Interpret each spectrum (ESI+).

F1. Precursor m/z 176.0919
60.0565	4%
70.0660	5% = C4H8N+ loss of C3H6O4
71.0500	15% = C4H7O+ loss of C3H7NO3
112.0761	4%
114.0917	100% = C6H12NO+ loss of CH2O3
130.0977	19%
134.0813	3%
158.0813	3%
176.0920	70% = precursor
Annotation: Likely formula C7H13NO4 ([M+H]+, ion C7H14NO4+). Estimated probability 0.94. Collision energy 27.5.

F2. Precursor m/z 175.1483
55.0552	10% = C4H7+ loss of C9H12
69.0708	21% = C5H9+ loss of C8H10
79.0549	3%
81.0706	12% = C6H9+ loss of C7H10
83.0864	5% = C6H11+ loss of C7H8
91.0549	15% = C7H7+ loss of C6H12
93.0707	5% = C7H9+ loss of C6H10
95.0861	10% = C7H11+ loss of C6H8
105.0704	34% = C8H9+ loss of C5H10
107.0861	9% = C8H11+ loss of C5H8
117.0705	4% = C9H9+ loss of C4H10
119.0859	92% = C9H11+ loss of C4H8
131.0858	7% = C10H11+ loss of C3H8
133.1014	78% = C10H13+ loss of C3H6
145.1013	7% = C11H13+ loss of C2H6
147.1171	15% = C11H15+ loss of C2H4
160.1247	5%
175.1484	100% = precursor
Annotation: Ion formula C13H19+; adduct and structure open. Estimated probability 1.00. Collision energy 27.5.
Candidates for C13H20O [M+H-H2O]+, with the chance of each: 2,5,5-trimethyl-1,3,6,7-tetrahydronaphthalen-2-ol, CC1(O)CC=C2C(=CCCC2(C)C)C1: 12%; CC1=CC2=CC(O)CC(C)(C)C2CC1 (in silico): 3%; none of these: 85%

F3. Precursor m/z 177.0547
69.0707	10%
79.0550	17% = C6H7+ loss of C4H2O3
81.0707	15%
89.0392	18% = C7H5+ loss of C3H4O3
91.0549	39% = C7H7+ loss of C3H2O3
93.0705	56% = C7H9+ loss of C3O3
95.0497	14% = C6H7O+ loss of C4H2O2
95.0862	23%
103.0548	42% = C8H7+ loss of C2H2O3
107.0860	35%
117.0339	33% = C8H5O+ loss of C2H4O2
121.0652	100% = C8H9O+ loss of C2O2
121.1015	40%
135.1170	13%
145.0285	40% = C9H5O2+ loss of CH4O
149.0599	38% = C9H9O2+ loss of CO
163.0630	11%
177.0551	26% = precursor
Annotation: Ion formula C10H9O3+; adduct and structure open. Estimated probability 1.00. Collision energy 27.5.

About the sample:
Source given for the study: Laurus nobilis
MS platform: Q Exactive
Title: Reference metabolome of Laurus nobilis, several tissues, redundant spectra removed
